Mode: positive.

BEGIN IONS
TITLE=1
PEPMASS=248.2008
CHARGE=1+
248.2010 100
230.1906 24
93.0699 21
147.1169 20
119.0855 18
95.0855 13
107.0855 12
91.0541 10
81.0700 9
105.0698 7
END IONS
C16H26NO+; most likely C16H25NO as [M+H]+. No structure assigned. Retention 5.9 min.
Chance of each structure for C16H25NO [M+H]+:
  12-epi-lycopodine, CC1CC2CC(=O)C3CCCN4CCCC2C34C1 8%
  C=NC1(C2CCC3(C)CCCC(=C)C23)OC1(C)C 3%
  not listed 89%
Fragment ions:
  m/z 81.0700 C6H9+ (C10H17NO lost)
  m/z 91.0541 C7H7+ (C9H19NO lost)
  m/z 93.0699 C7H9+ (C9H17NO lost)
  m/z 95.0855 C7H11+ (C9H15NO lost)
  m/z 105.0698 C8H9+ (C8H17NO lost)
  m/z 107.0855 C8H11+ (C8H15NO lost)
  m/z 119.0855 C9H11+ (C7H15NO lost)
  m/z 147.1169 C11H15+ (C5H11NO lost)
  m/z 230.1906 C16H24N+ (H2O lost)
  m/z 248.2010 C16H26NO+ (precursor)

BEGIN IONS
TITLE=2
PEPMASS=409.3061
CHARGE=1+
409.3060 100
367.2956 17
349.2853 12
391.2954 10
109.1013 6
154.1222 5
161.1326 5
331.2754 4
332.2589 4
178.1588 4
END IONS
Composition C23H41N2O4+; not identified further. Retention 6.2 min.
Fragment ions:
  m/z 109.1013 C8H13+
  m/z 154.1222 C9H16NO+
  m/z 161.1326 C12H17+
  m/z 178.1588 C12H20N+
  m/z 331.2754 C21H35N2O+ (C2H6O3 lost)
  m/z 332.2589 C21H34NO2+ (C2H7NO2 lost)
  m/z 349.2853 C21H37N2O2+ (C2H4O2 lost)
  m/z 367.2956 C21H39N2O3+ (C2H2O lost)
  m/z 391.2954 C23H39N2O3+ (H2O lost)
  m/z 409.3060 C23H41N2O4+ (precursor)

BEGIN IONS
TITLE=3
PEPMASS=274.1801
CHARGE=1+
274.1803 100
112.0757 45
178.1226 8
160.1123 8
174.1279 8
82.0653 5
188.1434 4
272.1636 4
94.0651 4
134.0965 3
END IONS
Composition C17H24NO2+; not identified further. Retention 5.9 min.
Fragment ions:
  m/z 82.0653 C5H8N+ (C12H16O2 lost)
  m/z 94.0651 C6H8N+ (C11H16O2 lost)
  m/z 112.0757 C6H10NO+ (C11H14O lost)
  m/z 134.0965 C9H12N+ (C8H12O2 lost)
  m/z 160.1123 C11H14N+ (C6H10O2 lost)
  m/z 174.1279 C12H16N+ (C5H8O2 lost)
  m/z 178.1226 C11H16NO+ (C6H8O lost)
  m/z 188.1434 C13H18N+ (C4H6O2 lost)
  m/z 274.1803 C17H24NO2+ (precursor)

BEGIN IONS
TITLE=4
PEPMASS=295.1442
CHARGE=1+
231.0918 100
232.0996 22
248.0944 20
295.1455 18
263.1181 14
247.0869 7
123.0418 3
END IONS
C18H19N2O2+; most likely C18H18N2O2 as [M+H]+. No structure assigned. Retention 6.5 min.
Fragment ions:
  m/z 231.0918 C16H11N2+ (C2H8O2 lost)
  m/z 232.0996 C16H12N2+•
  m/z 247.0869 C16H11N2O+ (C2H8O lost)
  m/z 248.0944 C16H12N2O+•
  m/z 263.1181 C17H15N2O+ (CH4O lost)
  m/z 295.1455 C18H19N2O2+ (precursor)

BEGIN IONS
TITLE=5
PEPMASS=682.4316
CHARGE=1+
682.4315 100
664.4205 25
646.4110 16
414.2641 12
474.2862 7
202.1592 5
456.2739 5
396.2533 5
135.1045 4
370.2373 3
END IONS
C40H60NO8+ fits the precursor and fragments; [M+H]+ of C40H59NO8. Structure not assigned. Retention 6.3 min.
Fragment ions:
  m/z 135.1045 C9H13N+•
  m/z 202.1592 C14H20N+
  m/z 370.2373 C23H32NO3+
  m/z 396.2533 C25H34NO3+
  m/z 414.2641 C25H36NO4+
  m/z 456.2739 C27H38NO5+
  m/z 474.2862 C27H40NO6+
  m/z 646.4110 C40H56NO6+ (2 H2O lost)
  m/z 664.4205 C40H58NO7+ (H2O lost)
  m/z 682.4315 C40H60NO8+ (precursor)

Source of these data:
Source given for the study: environmental samples
Instrument: Q Exactive
Sample: method: C18 reverse phase, Q Exactive, positive ESI; material: dissolved organic matter from seawater (PPL extract); setting: oxycline; extract: solid phase extraction (PPL), methanol
Project: Lab ETNP 2017 and 2018
Repository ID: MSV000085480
